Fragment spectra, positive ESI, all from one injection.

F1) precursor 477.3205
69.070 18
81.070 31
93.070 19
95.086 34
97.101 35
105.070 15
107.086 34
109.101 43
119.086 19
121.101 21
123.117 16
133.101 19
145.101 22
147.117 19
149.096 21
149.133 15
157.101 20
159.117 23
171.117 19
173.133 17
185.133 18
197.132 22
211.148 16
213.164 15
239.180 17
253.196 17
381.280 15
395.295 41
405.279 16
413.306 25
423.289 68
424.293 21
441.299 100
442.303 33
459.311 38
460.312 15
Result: The ion is C28H45O6+. Confidence 0.99. tR 264 s.
Fragment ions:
  69.070 C5H9+
  81.070 C6H9+
  93.070 C7H9+
  95.086 C7H11+
  97.101 C7H13+
  105.070 C8H9+
  107.086 C8H11+
  109.101 C8H13+
  119.086 C9H11+
  123.117 C9H15+
  133.101 C10H13+
  145.101 C11H13+
  147.117 C11H15+
  149.096 C10H13O+
  149.133 C11H17+
  157.101 C12H13+
  159.117 C12H15+
  171.117 C13H15+
  173.133 C13H17+
  185.133 C14H17+
  197.132 C15H17+
  211.148 C16H19+
  213.164 C16H21+
  239.180 C18H23+
  253.196 C19H25+
  381.280 C26H37O2+ (C2H8O4 lost)
  395.295 C27H39O2+ (CH6O4 lost)
  405.279 C28H37O2+ (H8O4 lost)
  413.306 C27H41O3+ (CH2O2 + H2O lost)
  423.289 C28H39O3+ (3 H2O lost)
  441.299 C28H41O4+ (2 H2O lost)
  459.311 C28H43O5+ (H2O lost)

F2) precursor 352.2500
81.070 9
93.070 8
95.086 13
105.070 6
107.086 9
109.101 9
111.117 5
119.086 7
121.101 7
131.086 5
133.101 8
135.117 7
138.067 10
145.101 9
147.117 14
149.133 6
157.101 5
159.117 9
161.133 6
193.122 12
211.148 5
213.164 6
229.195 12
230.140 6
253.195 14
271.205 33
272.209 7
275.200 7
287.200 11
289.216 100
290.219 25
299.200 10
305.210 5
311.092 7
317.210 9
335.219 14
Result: C20H34NO4+; most likely C20H30O4 as [M+NH4]+. No structure assigned. Confidence 0.97. tR 264 s.
Fragment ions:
  81.070 C6H9+
  93.070 C7H9+
  95.086 C7H11+
  105.070 C8H9+
  107.086 C8H11+
  109.101 C8H13+
  111.117 C8H15+
  119.086 C9H11+
  131.086 C10H11+
  133.101 C10H13+
  135.117 C10H15+
  145.101 C11H13+
  147.117 C11H15+
  149.133 C11H17+
  157.101 C12H13+
  159.117 C12H15+
  161.133 C12H17+
  193.122 C12H17O2+
  229.195 C17H25+
  230.140 C11H20NO4+
  253.195 C19H25+ (CH9NO4 lost)
  271.205 C19H27O+ (CH7NO3 lost)
  275.200 C18H27O2+ (C2H7NO2 lost)
  287.200 C19H27O2+ (CH7NO2 lost)
  289.216 C19H29O2+ (CH5NO2 lost)
  299.200 C20H27O2+ (2 H2O + NH3 lost)
  305.210 C19H29O3+ (CH5NO lost)
  317.210 C20H29O3+ (H2O + NH3 lost)

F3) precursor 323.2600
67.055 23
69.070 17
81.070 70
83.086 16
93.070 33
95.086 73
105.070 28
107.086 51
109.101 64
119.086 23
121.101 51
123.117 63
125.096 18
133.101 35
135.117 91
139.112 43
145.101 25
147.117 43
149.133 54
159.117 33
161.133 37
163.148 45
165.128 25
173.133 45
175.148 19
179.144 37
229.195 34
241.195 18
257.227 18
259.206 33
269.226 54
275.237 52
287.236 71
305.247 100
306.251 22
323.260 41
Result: The ion is C20H35O3+. Confidence 1.00. tR 266 s.
Fragment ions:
  67.055 C5H7+
  69.070 C5H9+
  81.070 C6H9+
  83.086 C6H11+
  93.070 C7H9+
  95.086 C7H11+
  105.070 C8H9+
  107.086 C8H11+
  109.101 C8H13+
  119.086 C9H11+
  123.117 C9H15+
  125.096 C8H13O+
  133.101 C10H13+
  135.117 C10H15+
  139.112 C9H15O+
  145.101 C11H13+
  147.117 C11H15+
  149.133 C11H17+
  159.117 C12H15+
  161.133 C12H17+
  163.148 C12H19+
  165.128 C11H17O+
  173.133 C13H17+
  175.148 C13H19+
  179.144 C12H19O+
  229.195 C17H25+ (C3H10O3 lost)
  241.195 C18H25+ (C2H10O3 lost)
  257.227 C19H29+ (CH6O3 lost)
  259.206 C18H27O+ (C2H8O2 lost)
  269.226 C20H29+ (3 H2O lost)
  275.237 C19H31O+ (CH4O2 lost)
  287.236 C20H31O+ (2 H2O lost)
  305.247 C20H33O2+ (H2O lost)
  323.260 C20H35O3+ (precursor)

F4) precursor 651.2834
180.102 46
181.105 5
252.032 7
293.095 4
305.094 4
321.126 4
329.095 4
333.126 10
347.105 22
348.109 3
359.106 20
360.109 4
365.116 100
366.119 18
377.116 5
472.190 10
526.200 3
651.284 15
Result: Unknown. tR 272 s.

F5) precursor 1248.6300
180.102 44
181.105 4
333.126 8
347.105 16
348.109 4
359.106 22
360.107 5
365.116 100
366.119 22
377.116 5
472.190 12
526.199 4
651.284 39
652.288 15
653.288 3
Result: Not annotated. tR 272 s.

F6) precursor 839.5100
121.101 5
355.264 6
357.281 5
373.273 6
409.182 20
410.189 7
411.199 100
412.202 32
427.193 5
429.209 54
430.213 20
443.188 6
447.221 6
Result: Not annotated. tR 274 s.

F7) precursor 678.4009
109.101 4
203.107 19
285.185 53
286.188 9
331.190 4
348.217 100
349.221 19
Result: Not annotated. tR 274 s.

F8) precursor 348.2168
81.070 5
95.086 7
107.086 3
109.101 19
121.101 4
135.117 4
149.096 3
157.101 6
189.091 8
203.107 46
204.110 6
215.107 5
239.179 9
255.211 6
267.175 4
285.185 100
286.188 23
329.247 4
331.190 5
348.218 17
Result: C20H30NO4+; most likely C20H26O4 as [M+NH4]+. No structure assigned. Confidence 0.97. tR 274 s.
Fragment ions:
  81.070 C6H9+
  95.086 C7H11+
  109.101 C8H13+
  157.101 C12H13+
  189.091 C12H13O2+
  203.107 C13H15O2+
  215.107 C14H15O2+
  239.179 C18H23+
  255.211 C19H27+ (CH3NO4 lost)
  285.185 C19H25O2+ (CH5NO2 lost)
  331.190 C20H27O4+ (NH3 lost)
  348.218 C20H30NO4+ (precursor)
Chance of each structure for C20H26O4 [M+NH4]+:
  CC(C(=O)O)c1ccc2c(c1)CCC1C(C)(C(=O)O)CCCC21C (0.36)
  none of these (0.64)

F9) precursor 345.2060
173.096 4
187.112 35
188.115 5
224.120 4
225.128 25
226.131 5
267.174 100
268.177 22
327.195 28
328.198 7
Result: C21H29O4+; most likely C21H28O4 as [M+H]+. No structure assigned. Class: Prenol lipids. Confidence 0.96. tR 277 s.
Fragment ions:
  173.096 C12H13O+
  187.112 C13H15O+
  225.128 C16H17O+
  267.174 C19H23O+ (C2H6O3 lost)
  327.195 C21H27O3+ (H2O lost)
Chance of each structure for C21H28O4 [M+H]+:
  COC(=O)C1(C)CCCC2(C)c3ccc(C(C)C)cc3C(=O)C(O)C12 (0.14)
  Methyl 15-hydroxy-7-oxodehydroabietate, COC(=O)C1(C)CCCC2(C)c3ccc(C(C)(C)O)cc3C(=O)CC12 (0.06)
  none of these (0.80)

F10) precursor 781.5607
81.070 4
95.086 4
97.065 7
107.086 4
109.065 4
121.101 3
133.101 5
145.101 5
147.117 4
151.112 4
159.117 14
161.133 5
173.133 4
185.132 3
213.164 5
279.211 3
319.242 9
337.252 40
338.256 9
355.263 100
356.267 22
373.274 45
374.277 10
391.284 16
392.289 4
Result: The ion is C48H77O8+. Class: Steroids and steroid derivatives. Confidence 1.00. tR 278 s.
Fragment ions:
  97.065 C6H9O+
  107.086 C8H11+
  133.101 C10H13+
  145.101 C11H13+
  147.117 C11H15+
  159.117 C12H15+
  161.133 C12H17+
  213.164 C16H21+
  319.242 C24H31+
  337.252 C24H33O+
  355.263 C24H35O2+
  373.274 C24H37O3+
  391.284 C24H39O4+

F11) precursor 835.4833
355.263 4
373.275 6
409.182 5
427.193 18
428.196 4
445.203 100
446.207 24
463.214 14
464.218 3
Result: No confident match or formula. tR 278 s.

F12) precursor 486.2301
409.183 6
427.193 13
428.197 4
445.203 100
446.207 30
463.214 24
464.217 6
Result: No annotation. tR 279 s.

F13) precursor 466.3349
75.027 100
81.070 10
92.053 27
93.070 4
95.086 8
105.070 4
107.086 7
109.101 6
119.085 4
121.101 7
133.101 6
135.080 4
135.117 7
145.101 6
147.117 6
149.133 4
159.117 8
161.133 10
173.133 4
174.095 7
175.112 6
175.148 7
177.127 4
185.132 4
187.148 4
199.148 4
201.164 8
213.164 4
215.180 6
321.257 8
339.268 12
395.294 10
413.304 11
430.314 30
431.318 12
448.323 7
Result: C27H48NO3S+; most likely C27H47NO3S as [M+H]+. No structure assigned. Class: Steroids and steroid derivatives. Confidence 0.84. tR 279 s.
Fragment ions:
  75.027 C3H7S+
  81.070 C6H9+
  92.053 C3H10NS+
  93.070 C7H9+
  95.086 C7H11+
  107.086 C8H11+
  109.101 C8H13+
  119.085 C9H11+
  133.101 C10H13+
  135.080 C9H11O+
  135.117 C10H15+
  145.101 C11H13+
  147.117 C11H15+
  149.133 C11H17+
  159.117 C12H15+
  161.133 C12H17+
  173.133 C13H17+
  174.095 C8H16NOS+
  175.112 C12H15O+
  175.148 C13H19+
  201.164 C15H21+
  215.180 C16H23+
  321.257 C24H33+
  339.268 C24H35O+
  430.314 C27H44NOS+ (2 H2O lost)
  448.323 C27H46NO2S+ (H2O lost)
Chance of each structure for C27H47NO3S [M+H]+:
  CSCCNC(=O)CCC(C)C1CCC2C3CCC4CC(O)CCC4(C)C3CC(O)C12C (0.16)
  CSCCNC(=O)CCC(C)C1CCC2C3C(O)CC4CC(O)CCC4(C)C3CCC12C (0.11)
  CSCCNC(=O)CCC(C)C1CCC2C3CC(O)C4CC(O)CCC4(C)C3CCC12C (in silico) (0.03)
  none of these (0.70)

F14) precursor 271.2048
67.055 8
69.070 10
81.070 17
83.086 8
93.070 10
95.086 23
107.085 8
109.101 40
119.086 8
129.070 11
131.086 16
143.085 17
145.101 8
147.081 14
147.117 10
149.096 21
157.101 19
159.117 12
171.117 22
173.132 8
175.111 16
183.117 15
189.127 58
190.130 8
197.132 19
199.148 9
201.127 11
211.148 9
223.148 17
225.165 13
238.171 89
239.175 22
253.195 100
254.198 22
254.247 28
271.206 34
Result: The ion is C19H27O+. Confidence 1.00. tR 279 s.
Fragment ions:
  67.055 C5H7+
  69.070 C5H9+
  81.070 C6H9+
  83.086 C6H11+
  93.070 C7H9+
  95.086 C7H11+
  107.085 C8H11+
  109.101 C8H13+
  119.086 C9H11+
  129.070 C10H9+
  131.086 C10H11+
  143.085 C11H11+
  145.101 C11H13+
  147.081 C10H11O+
  147.117 C11H15+
  149.096 C10H13O+
  157.101 C12H13+
  159.117 C12H15+
  171.117 C13H15+
  173.132 C13H17+ (C6H10O lost)
  175.111 C12H15O+ (C7H12 lost)
  183.117 C14H15+ (C5H12O lost)
  189.127 C13H17O+ (C6H10 lost)
  197.132 C15H17+ (C4H10O lost)
  199.148 C15H19+ (C4H8O lost)
  201.127 C14H17O+ (C5H10 lost)
  211.148 C16H19+ (C3H8O lost)
  223.148 C17H19+ (C2H8O lost)
  225.165 C17H21+ (C2H6O lost)
  238.171 C18H22+•
  253.195 C19H25+ (H2O lost)
  271.206 C19H27O+ (precursor)

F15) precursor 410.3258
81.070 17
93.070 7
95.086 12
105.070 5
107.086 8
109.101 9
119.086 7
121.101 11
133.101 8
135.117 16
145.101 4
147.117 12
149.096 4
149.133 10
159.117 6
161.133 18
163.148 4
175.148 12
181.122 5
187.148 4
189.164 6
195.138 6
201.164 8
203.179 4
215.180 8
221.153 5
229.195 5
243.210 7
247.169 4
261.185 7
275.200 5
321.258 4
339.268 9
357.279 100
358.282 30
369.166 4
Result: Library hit: ChenoDeoxyCholic acid; C24H40O4; [M+NH4]+; C1(C(C)CCC(=O)O)CCC2C3C(O)CC4CC(O)CCC4(C)C3CCC12C. Ambiguous: Deoxycholic acid (CC(CCC(=O)O)C1CCC2C3CCC4CC(O)CCC4(C)C3CC(O)C12C) fits too. Compound class: Lipids and lipid-like molecules > Steroids and steroid derivatives. tR 281 s.
Fragment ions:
  81.070 C6H9+
  93.070 C7H9+
  95.086 C7H11+
  105.070 C8H9+
  107.086 C8H11+
  109.101 C8H13+
  119.086 C9H11+
  133.101 C10H13+
  135.117 C10H15+
  145.101 C11H13+
  147.117 C11H15+
  149.133 C11H17+
  159.117 C12H15+
  161.133 C12H17+
  163.148 C12H19+
  175.148 C13H19+
  181.122 C11H17O2+
  189.164 C14H21+
  195.138 C12H19O2+
  201.164 C15H21+
  215.180 C16H23+
  221.153 C14H21O2+
  321.258 C24H33+ (H11NO4 lost)
  339.268 C24H35O+ (H9NO3 lost)
  357.279 C24H37O2+ (2 H2O + NH3 lost)

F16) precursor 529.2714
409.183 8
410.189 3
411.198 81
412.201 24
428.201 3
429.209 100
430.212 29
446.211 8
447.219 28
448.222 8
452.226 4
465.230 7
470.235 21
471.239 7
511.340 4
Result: No annotation. tR 281 s.

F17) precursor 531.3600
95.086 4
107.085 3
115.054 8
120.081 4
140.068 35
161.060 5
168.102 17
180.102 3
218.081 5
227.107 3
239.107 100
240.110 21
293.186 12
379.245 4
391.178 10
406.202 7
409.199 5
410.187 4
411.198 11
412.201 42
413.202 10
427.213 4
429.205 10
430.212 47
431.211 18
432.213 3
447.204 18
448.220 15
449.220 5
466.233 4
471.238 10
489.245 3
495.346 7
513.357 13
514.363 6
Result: Not annotated. tR 281 s.

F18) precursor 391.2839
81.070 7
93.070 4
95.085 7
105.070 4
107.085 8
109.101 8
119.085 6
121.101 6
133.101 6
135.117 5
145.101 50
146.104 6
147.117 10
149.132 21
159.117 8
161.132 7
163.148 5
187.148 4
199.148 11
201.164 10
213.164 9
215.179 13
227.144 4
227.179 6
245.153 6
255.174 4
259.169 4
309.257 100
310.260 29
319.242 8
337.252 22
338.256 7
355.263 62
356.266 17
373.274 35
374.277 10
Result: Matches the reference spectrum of 12-Ketolithocholic acid. Formula C24H38O4, ion [M+H]+, structure O=C1CC2C(CCC3CC(O)CCC32C)C2CCC(C(C)CCC(=O)O)C12C. tR 285 s.
Fragment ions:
  81.070 C6H9+
  93.070 C7H9+
  95.085 C7H11+
  105.070 C8H9+
  107.085 C8H11+
  109.101 C8H13+
  119.085 C9H11+
  133.101 C10H13+
  135.117 C10H15+
  145.101 C11H13+
  147.117 C11H15+
  149.132 C11H17+
  159.117 C12H15+
  161.132 C12H17+
  163.148 C12H19+
  187.148 C14H19+
  199.148 C15H19+
  201.164 C15H21+
  213.164 C16H21+
  215.179 C16H23+
  227.179 C17H23+
  245.153 C16H21O2+
  259.169 C17H23O2+
  309.257 C23H33+ (CH6O4 lost)
  319.242 C24H31+ (H8O4 lost)
  337.252 C24H33O+ (3 H2O lost)
  355.263 C24H35O2+ (2 H2O lost)
  373.274 C24H37O3+ (H2O lost)

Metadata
Source: Rattus norvegicus
Acquired on: Q Exactive
Study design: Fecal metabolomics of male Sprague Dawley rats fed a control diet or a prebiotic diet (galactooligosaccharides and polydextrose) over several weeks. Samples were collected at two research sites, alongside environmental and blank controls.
Run details: material: feces
Title: ONR RatStudy
Repository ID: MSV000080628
